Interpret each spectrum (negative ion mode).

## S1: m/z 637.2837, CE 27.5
73.0406 5 C2H5N2O-
109.0407 7 C5H5N2O-
119.0503 14 C8H7O-
124.0403 5 C6H6NO2-
127.0514 30 C5H7N2O2-
128.0352 6 C5H6NO3-
133.0144 13 C4H5O5-
140.0831 9 C6H10N3O-
141.0665 5 C6H9N2O2-
145.0620 21 C5H9N2O3-
161.0242 9 C9H5O3-
162.0556 7
166.0622 12 C7H8N3O2-
167.0459 6 C7H7N2O3-
169.0982 5 C8H13N2O2-
181.0985 5 C9H13N2O2-
184.0726 13 C7H10N3O3-
290.1143 6
473.2043 6 C22H24F3N8O-
607.2720 8 C26H34F3N10O4- (CH2O lost)
619.2709 21 C27H34F3N10O4- (H2O lost)
637.2835 100 C27H36F3N10O5- precursor
Formula only (level 4): C27H37F3N10O5, [M-H]-.

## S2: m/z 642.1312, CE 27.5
59.0138 2
133.0295 6 C8H5O2-
297.0403 2
298.0478 6
299.0565 3
311.0558 4
312.0639 6
313.0720 6 C17H13O6-
327.0508 4 C17H11O7-
339.0502 9
341.0661 5 C18H13O7-
353.0671 3
369.0613 33 C19H13O8-
381.0612 5 C20H13O8-
399.0719 29 C20H15O9-
411.0728 5 C21H15O9-
420.2389 6
429.0819 7 C21H17O10-
459.0933 4
489.1034 10 C23H21O12-
579.1350 100
580.1381 4
Level 4: C26H29NO18 | [M-H]-.

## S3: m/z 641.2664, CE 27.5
59.0137 14 C2H3O2-
61.9883 3
71.0138 6 C3H3O2-
71.0502 1
85.0294 1
89.0245 4 C3H5O3-
96.0093 1
96.9601 5
97.0295 4 C5H5O2-
97.0658 2
99.0088 14 C4H3O3-
101.0245 5 C4H5O3-
113.0245 2 C5H5O3-
116.9284 2
125.0968 4 C8H13O-
163.1128 7 C11H15O-
181.1235 14 C11H17O2-
199.1340 11 C11H19O3-
207.1027 25 C12H15O3-
225.1132 41 C12H17O4-
243.1237 30 C12H19O5-
641.2654 100 C27H45O17- precursor
C27H45O17-; most likely C27H46O17 as [M-H]-. No structure assigned. Estimated probability 0.97.

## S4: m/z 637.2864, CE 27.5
57.0345 9 C3H5O-
59.0138 17 C2H3O2-
71.0138 7 C3H3O2-
73.0294 8 C3H5O2-
89.0244 5 C3H5O3-
99.0453 5 C5H7O2-
101.0244 8 C4H5O3-
113.0246 4
119.0349 2
123.0452 2
125.0244 3
161.0455 2
269.1909 4 C19H25O-
287.2016 6 C19H27O2-
305.0876 5 C12H17O9-
313.1810 13 C20H25O3-
331.1914 100 C20H27O4-
332.1947 5
373.2024 3
493.2443 23 C26H37O9-
535.2550 9 C28H39O10-
637.2863 41 C32H45O13- precursor
C32H45O13-; most likely C32H46O13 as [M-H]-. No structure assigned. Estimated probability 0.99.

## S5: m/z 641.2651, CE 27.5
59.0138 15 C2H3O2-
71.0137 7 C3H3O2-
73.0293 2 C3H5O2-
85.0296 2 C4H5O2-
87.0088 3 C3H3O3-
88.9881 2 C2HO4-
89.0247 7 C3H5O3-
97.0294 2 C5H5O2-
99.0088 14 C4H3O3-
101.0242 6 C4H5O3-
113.0244 3 C5H5O3-
119.0355 2 C4H7O4-
125.0971 4 C8H13O-
163.1125 5 C11H15O-
181.1235 13 C11H17O2-
199.1338 6 C11H19O3-
207.1024 20 C12H15O3-
225.1132 34 C12H17O4-
243.1236 23 C12H19O5-
307.1392 2 C13H23O8-
479.2125 2 C21H35O12-
641.2661 100 C27H45O17- precursor
C27H45O17-; most likely C27H46O17 as [M-H]-. No structure assigned. Estimated probability 0.97.

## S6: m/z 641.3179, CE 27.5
57.0345 22 C3H5O-
59.0138 8 C2H3O2-
61.9883 6
71.0138 2
73.0294 4
80.9649 1
81.0345 1
83.0137 1
99.0452 19 C5H7O2-
101.0245 9 C4H5O3-
123.0452 1
125.0245 22 C6H5O3-
143.0348 1
161.0455 1
305.0876 4 C12H17O9-
335.2226 100 C20H31O4-
336.2259 6
349.2374 3
377.2332 1
597.3287 1
641.3168 17 C32H49O13- precursor
C32H49O13-; most likely C32H50O13 as [M-H]-. No structure assigned. Estimated probability 0.98.

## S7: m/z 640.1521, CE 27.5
61.9883 100
162.8394 1
268.0381 3
269.0454 15 C15H9O5-
577.1570 10
Level 4: C27H30NO17-.

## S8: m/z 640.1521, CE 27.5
61.9883 100
162.8393 3
209.0821 2
268.0379 4
269.0452 16 C15H9O5-
362.2203 1
565.3068 1
577.1560 12
Precursor ion composition C27H30NO17-; no structure assigned.

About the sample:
Source given for the study: Pinellia ternata
Mass spectrometer: Q Exactive
Title: Reference metabolome of Pinellia ternata, several tissues, redundant spectra removed
